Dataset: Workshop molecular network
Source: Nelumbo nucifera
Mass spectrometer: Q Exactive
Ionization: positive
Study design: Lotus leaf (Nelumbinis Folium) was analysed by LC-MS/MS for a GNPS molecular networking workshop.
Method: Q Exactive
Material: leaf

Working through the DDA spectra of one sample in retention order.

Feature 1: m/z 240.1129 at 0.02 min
mz 80.948 | rel 1
mz 88.022 | rel 1
mz 92.050 | rel 1
mz 94.065 | rel 73 | label C6H8N+ loss of C8H6N2O
mz 95.069 | rel 6
mz 101.060 | rel 1
mz 104.050 | rel 12 | label C7H6N+ loss of C7H8N2O
mz 107.967 | rel 2
mz 119.060 | rel 92 | label C7H7N2+ loss of C7H7NO
mz 120.064 | rel 6
mz 122.060 | rel 39 | label C7H8NO+ loss of C7H6N2
mz 123.063 | rel 4
mz 137.071 | rel 17 | label C7H9N2O+ loss of C7H5N
mz 138.074 | rel 1
mz 147.055 | rel 19 | label C8H7N2O+ loss of C6H7N
mz 148.058 | rel 2
mz 156.954 | rel 6
mz 195.091 | rel 100 | label C13H11N2+ loss of CH3NO
mz 196.095 | rel 14
mz 200.201 | rel 2
mz 212.118 | rel 8 | label C13H14N3+ loss of CO
mz 223.086 | rel 32 | label C14H11N2O+ loss of NH3
mz 224.090 | rel 6
mz 240.112 | rel 58 | label precursor
Interpretation: C14H14N3O+; most likely C14H13N3O as [M+H]+. No structure assigned. Confidence 0.92.

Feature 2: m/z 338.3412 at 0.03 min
mz 55.055 | rel 21 | label C4H7+
mz 57.071 | rel 74 | label C4H9+
mz 69.070 | rel 79 | label C5H9+
mz 71.086 | rel 49 | label C5H11+
mz 81.070 | rel 60 | label C6H9+
mz 83.086 | rel 100 | label C6H11+
mz 85.102 | rel 32 | label C6H13+
mz 88.022 | rel 30
mz 93.070 | rel 19 | label C7H9+
mz 95.086 | rel 62 | label C7H11+
mz 97.065 | rel 23 | label C6H9O+
mz 97.101 | rel 89 | label C7H13+
mz 100.076 | rel 28 | label C5H10NO+
mz 107.086 | rel 23 | label C8H11+
mz 107.967 | rel 26
mz 109.101 | rel 46 | label C8H13+
mz 111.081 | rel 18 | label C7H11O+
mz 111.117 | rel 50 | label C8H15+
mz 114.091 | rel 28 | label C6H12NO+
mz 119.994 | rel 20
mz 121.101 | rel 38 | label C9H13+
mz 123.117 | rel 24 | label C9H15+
mz 125.096 | rel 18 | label C8H13O+
mz 128.107 | rel 21 | label C7H14NO+
mz 135.117 | rel 46 | label C10H15+
mz 149.132 | rel 33 | label C11H17+ loss of C11H27NO
mz 303.303 | rel 19
mz 338.341 | rel 36 | label precursor
Interpretation: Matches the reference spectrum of FA 22:1 amide: C22H43NO, ion [M+H]+. Class: fatty acid amide.

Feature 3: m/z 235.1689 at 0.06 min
mz 56.050 | rel 1
mz 57.071 | rel 17 | label C4H9+ loss of C11H14O2
mz 58.074 | rel 1
mz 69.070 | rel 1
mz 95.086 | rel 1
mz 104.071 | rel 5
mz 107.085 | rel 1
mz 107.967 | rel 19
mz 109.101 | rel 1 | label C8H13+ loss of C7H10O2
mz 121.101 | rel 1
mz 123.044 | rel 1
mz 133.102 | rel 1
mz 136.052 | rel 1
mz 146.081 | rel 1
mz 149.018 | rel 1
mz 174.076 | rel 1
mz 178.122 | rel 1
mz 179.106 | rel 23 | label C11H15O2+ loss of C4H8
mz 180.110 | rel 2
mz 195.091 | rel 2
mz 207.174 | rel 1
mz 233.153 | rel 1
mz 235.168 | rel 100 | label precursor
Interpretation: C15H23O2+; most likely C15H22O2 as [M+H]+. No structure assigned. Class: Benzene and substituted derivatives. Confidence 0.91.
Chance of each structure for C15H22O2 [M+H]+: 3,5-Ditert-butyl-4-hydroxybenzaldehyde, CC(C)(C)c1cc(C=O)cc(C(C)(C)C)c1O, p=0.43 | 3,5-Di-tert-butylsalicylaldehyde, CC(C)(C)c1cc(C=O)c(O)c(C(C)(C)C)c1, p=0.09 | Petasol, C=C(C)C1CC2(C)C(=CC1=O)CCC(O)C2C, p=0.09 | none of these, p=0.39

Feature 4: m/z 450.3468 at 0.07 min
mz 57.071 | rel 4 | label C4H9+
mz 67.055 | rel 1
mz 69.070 | rel 2
mz 71.086 | rel 3
mz 80.948 | rel 5
mz 81.070 | rel 3
mz 83.086 | rel 3
mz 85.102 | rel 3
mz 89.060 | rel 2
mz 94.065 | rel 6 | label C6H8N+
mz 95.086 | rel 4 | label C7H11+
mz 97.101 | rel 2
mz 107.967 | rel 6
mz 109.101 | rel 3
mz 119.060 | rel 10 | label C7H7N2+
mz 123.117 | rel 1
mz 187.036 | rel 5
mz 188.039 | rel 3
mz 195.091 | rel 21 | label C13H11N2+
mz 196.095 | rel 3
mz 212.118 | rel 100 | label C13H14N3+
mz 213.121 | rel 16
mz 219.174 | rel 3
mz 256.263 | rel 6 | label C16H34NO+ loss of C13H10N2
mz 257.266 | rel 1
mz 357.289 | rel 4
mz 409.165 | rel 2
mz 450.346 | rel 10 | label precursor
Interpretation: C29H44N3O+; most likely C29H43N3O as [M+H]+. No structure assigned. Confidence 0.92.
Chance of each structure for C29H43N3O [M+H]+: CCCCCCCCCCCCCCCC(=O)NC(=Nc1ccccc1)Nc1ccccc1 (in silico), p=0.22 | none of these, p=0.78

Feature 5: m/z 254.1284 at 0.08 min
mz 57.071 | rel 5 | label C4H9+ loss of C11H7N3O
mz 80.948 | rel 4
mz 82.945 | rel 5
mz 94.065 | rel 25 | label C6H8N+ loss of C9H8N2O
mz 95.086 | rel 1
mz 98.984 | rel 9
mz 106.065 | rel 3
mz 107.967 | rel 5
mz 118.065 | rel 62 | label C8H8N+ loss of C7H8N2O
mz 119.060 | rel 31 | label C7H7N2+ loss of C8H9NO
mz 119.068 | rel 4
mz 120.064 | rel 2
mz 136.075 | rel 19 | label C8H10NO+ loss of C7H6N2
mz 137.079 | rel 2
mz 141.054 | rel 11
mz 161.071 | rel 3
mz 162.066 | rel 10 | label C8H8N3O+ loss of C7H8
mz 179.106 | rel 3
mz 195.091 | rel 52 | label C13H11N2+ loss of C2H5NO
mz 196.095 | rel 5
mz 197.117 | rel 17
mz 198.121 | rel 3
mz 212.118 | rel 100 | label C13H14N3+ loss of C2H2O
mz 213.102 | rel 3
mz 213.121 | rel 15
mz 238.098 | rel 4 | label C14H12N3O+ loss of CH4
mz 252.112 | rel 4
mz 254.128 | rel 10 | label precursor
Interpretation: C15H16N3O+; most likely C15H15N3O as [M+H]+. No structure assigned. Class: Benzene and substituted derivatives. Confidence 0.92.
Chance of each structure for C15H15N3O [M+H]+: N-(N,N'-diphenylcarbamimidoyl)acetamide, CC(=O)NC(=Nc1ccccc1)Nc1ccccc1, p=0.13 | CC(=O)N(C(N)=Nc1ccccc1)c1ccccc1 (in silico), p=0.04 | none of these, p=0.83

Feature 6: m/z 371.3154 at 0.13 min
mz 55.055 | rel 5 | label C4H7+
mz 57.071 | rel 31 | label C4H9+
mz 71.086 | rel 28 | label C5H11+
mz 73.047 | rel 27
mz 80.948 | rel 6
mz 81.070 | rel 6 | label C6H9+
mz 82.945 | rel 7
mz 88.022 | rel 5
mz 91.058 | rel 32
mz 101.060 | rel 43 | label C5H9O2+
mz 107.967 | rel 7
mz 111.044 | rel 65 | label C6H7O2+
mz 112.047 | rel 4
mz 119.994 | rel 7
mz 129.054 | rel 100 | label C6H9O3+
mz 130.058 | rel 4
mz 147.065 | rel 25 | label C6H11O4+
mz 200.861 | rel 4
mz 219.173 | rel 7
mz 260.020 | rel 7
mz 285.009 | rel 27
mz 286.010 | rel 4
mz 316.082 | rel 49
mz 317.083 | rel 5
mz 329.242 | rel 44
mz 330.245 | rel 11
mz 369.297 | rel 29
mz 369.428 | rel 12
Interpretation: Ion formula C22H43O4+; adduct and structure open. Confidence 1.00.

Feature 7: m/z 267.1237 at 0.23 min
mz 57.071 | rel 2
mz 69.071 | rel 2
mz 71.086 | rel 1
mz 73.077 | rel 5 | label C3H9N2+ loss of C12H6N2O
mz 81.070 | rel 2
mz 83.086 | rel 3
mz 94.065 | rel 2
mz 95.086 | rel 2
mz 97.101 | rel 3
mz 106.065 | rel 13 | label C7H8N+ loss of C8H7N3O
mz 107.967 | rel 2
mz 109.101 | rel 1
mz 111.117 | rel 2
mz 119.060 | rel 9 | label C7H7N2+ loss of C8H8N2O
mz 121.101 | rel 1
mz 122.060 | rel 3
mz 135.117 | rel 2
mz 136.062 | rel 3
mz 149.132 | rel 2
mz 195.091 | rel 100 | label C13H11N2+ loss of C2H4N2O
mz 196.095 | rel 14
mz 212.118 | rel 2
mz 220.177 | rel 5
mz 224.118 | rel 1
mz 227.063 | rel 2
mz 233.226 | rel 2
mz 265.106 | rel 2
mz 267.125 | rel 22 | label precursor
Interpretation: The ion is best explained as C15H15N4O+.

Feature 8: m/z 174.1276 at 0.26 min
mz 57.071 | rel 2 | label C4H9+ loss of C8H7N
mz 58.066 | rel 1 | label C3H8N+ loss of C9H8
mz 69.034 | rel 1
mz 72.045 | rel 1
mz 86.097 | rel 1 | label C5H12N+ loss of C7H4
mz 88.022 | rel 1
mz 89.071 | rel 1
mz 98.984 | rel 1
mz 118.065 | rel 3 | label C8H8N+ loss of C4H8
mz 119.086 | rel 2 | label C9H11+ loss of C3H5N
mz 130.159 | rel 1
mz 132.081 | rel 13 | label C9H10N+ loss of C3H6
mz 133.084 | rel 1
mz 133.101 | rel 2 | label C10H13+ loss of C2H3N
mz 144.081 | rel 1 | label C10H10N+ loss of C2H6
mz 145.088 | rel 2 | label C10H11N+•
mz 145.100 | rel 1
mz 146.096 | rel 1 | label C10H12N+ loss of C2H4
mz 147.117 | rel 1 | label C11H15+ loss of HCN
mz 157.043 | rel 1
mz 157.101 | rel 1 | label C12H13+ loss of NH3
mz 158.096 | rel 1 | label C11H12N+ loss of CH4
mz 159.104 | rel 3 | label C11H13N+•
mz 172.074 | rel 1
mz 172.098 | rel 1
mz 172.112 | rel 4
mz 172.169 | rel 3
mz 174.127 | rel 100 | label precursor
Interpretation: C12H16N+; most likely C12H15N as [M+H]+. No structure assigned. Confidence 0.99.
Chance of each structure for C12H15N [M+H]+: 2,2,4-Trimethyl-1,2-dihydroquinoline, CC1=CC(C)(C)Nc2ccccc21, p=0.34 | 2,3,3a,4,5,6-hexahydro-1H-benzo[de]quinoline, c1cc2c3c(c1)NCCC3CCC2, p=0.04 | none of these, p=0.62

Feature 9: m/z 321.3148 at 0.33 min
mz 55.055 | rel 33 | label C4H7+
mz 57.071 | rel 42 | label C4H9+
mz 67.055 | rel 30 | label C5H7+
mz 69.070 | rel 97 | label C5H9+
mz 71.086 | rel 25 | label C5H11+
mz 81.070 | rel 74 | label C6H9+
mz 83.086 | rel 100 | label C6H11+
mz 85.065 | rel 8 | label C5H9O+
mz 85.102 | rel 19 | label C6H13+
mz 93.070 | rel 9 | label C7H9+
mz 95.086 | rel 82 | label C7H11+
mz 97.101 | rel 93 | label C7H13+
mz 98.105 | rel 8
mz 99.081 | rel 7 | label C6H11O+
mz 107.086 | rel 12 | label C8H11+
mz 109.101 | rel 55 | label C8H13+
mz 111.080 | rel 7 | label C7H11O+
mz 111.117 | rel 45 | label C8H15+
mz 121.101 | rel 29 | label C9H13+
mz 123.117 | rel 28 | label C9H15+ loss of C13H26O
mz 125.132 | rel 10 | label C9H17+ loss of C13H24O
mz 135.117 | rel 35 | label C10H15+ loss of C12H26O
mz 137.132 | rel 12 | label C10H17+ loss of C12H24O
mz 149.132 | rel 21 | label C11H17+ loss of C11H24O
mz 163.148 | rel 10 | label C12H19+ loss of C10H22O
mz 303.304 | rel 30 | label C22H39+ loss of H2O
mz 304.308 | rel 7
mz 321.314 | rel 43 | label precursor
Interpretation: Ion formula C22H41O+; adduct and structure open. Class: Fatty Acyls. Confidence 1.00.

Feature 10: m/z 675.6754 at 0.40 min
mz 55.055 | rel 19 | label C4H7+
mz 57.071 | rel 51 | label C4H9+
mz 67.055 | rel 22 | label C5H7+
mz 69.070 | rel 62 | label C5H9+
mz 71.086 | rel 45 | label C5H11+
mz 81.070 | rel 58 | label C6H9+
mz 83.086 | rel 93 | label C6H11+
mz 85.102 | rel 25 | label C6H13+
mz 95.086 | rel 63 | label C7H11+
mz 97.065 | rel 22 | label C6H9O+
mz 97.101 | rel 100 | label C7H13+
mz 100.076 | rel 26 | label C5H10NO+
mz 109.101 | rel 50 | label C8H13+
mz 111.080 | rel 25 | label C7H11O+
mz 111.117 | rel 56 | label C8H15+
mz 114.091 | rel 35 | label C6H12NO+
mz 121.101 | rel 39 | label C9H13+
mz 123.117 | rel 27 | label C9H15+
mz 125.096 | rel 20 | label C8H13O+
mz 125.132 | rel 19 | label C9H17+
mz 128.107 | rel 24 | label C7H14NO+
mz 135.117 | rel 49 | label C10H15+
mz 149.132 | rel 38 | label C11H17+
mz 163.148 | rel 23 | label C12H19+
mz 219.174 | rel 57 | label C15H23O+
mz 303.304 | rel 51
mz 321.314 | rel 43
mz 338.341 | rel 62
Interpretation: Ion formula C44H87N2O2+; adduct and structure open. Class: Fatty Acyls. Confidence 0.99.

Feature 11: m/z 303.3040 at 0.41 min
mz 57.071 | rel 15 | label C4H9+
mz 67.055 | rel 36 | label C5H7+
mz 69.070 | rel 22 | label C5H9+
mz 71.086 | rel 11 | label C5H11+
mz 79.055 | rel 13 | label C6H7+
mz 81.070 | rel 75 | label C6H9+
mz 83.086 | rel 25 | label C6H11+
mz 85.101 | rel 7 | label C6H13+
mz 88.022 | rel 37
mz 93.070 | rel 39 | label C7H9+
mz 95.086 | rel 73 | label C7H11+
mz 97.101 | rel 19 | label C7H13+
mz 107.086 | rel 40 | label C8H11+ loss of C14H28
mz 107.967 | rel 14
mz 109.101 | rel 43 | label C8H13+ loss of C14H26
mz 111.117 | rel 8 | label C8H15+ loss of C14H24
mz 121.101 | rel 97 | label C9H13+ loss of C13H26
mz 123.117 | rel 28 | label C9H15+ loss of C13H24
mz 135.117 | rel 100 | label C10H15+ loss of C12H24
mz 136.120 | rel 11
mz 137.132 | rel 12 | label C10H17+ loss of C12H22
mz 149.132 | rel 56 | label C11H17+ loss of C11H22
mz 163.148 | rel 26 | label C12H19+ loss of C10H20
mz 177.163 | rel 13 | label C13H21+ loss of C9H18
mz 185.071 | rel 10
mz 219.174 | rel 8
mz 247.242 | rel 8 | label C18H31+ loss of C4H8
mz 303.304 | rel 84 | label precursor
Interpretation: Ion formula C22H39+; adduct and structure open. Possibly formed in the source. Confidence 0.98.

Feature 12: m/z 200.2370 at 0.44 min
mz 55.055 | rel 1 | label C4H7+ loss of C9H23N
mz 57.070 | rel 1 | label C4H9+ loss of C9H21N
mz 62.061 | rel 1
mz 69.070 | rel 1 | label C5H9+ loss of C8H21N
mz 72.045 | rel 1
mz 74.097 | rel 16 | label C4H12N+ loss of C9H18
mz 75.100 | rel 1
mz 80.948 | rel 3
mz 81.070 | rel 1
mz 82.945 | rel 2
mz 83.086 | rel 2 | label C6H11+ loss of C7H19N
mz 86.060 | rel 1
mz 97.101 | rel 1
mz 100.076 | rel 6
mz 102.091 | rel 2
mz 109.101 | rel 1
mz 114.055 | rel 1
mz 116.143 | rel 5 | label C7H18N+ loss of C6H12
mz 158.154 | rel 5
mz 163.148 | rel 1
mz 166.985 | rel 1
mz 198.128 | rel 1
mz 198.185 | rel 1
mz 198.220 | rel 1
mz 200.237 | rel 100 | label precursor
Interpretation: Ion formula C13H30N+; adduct and structure open. Class: Organonitrogen compounds. Confidence 0.99.
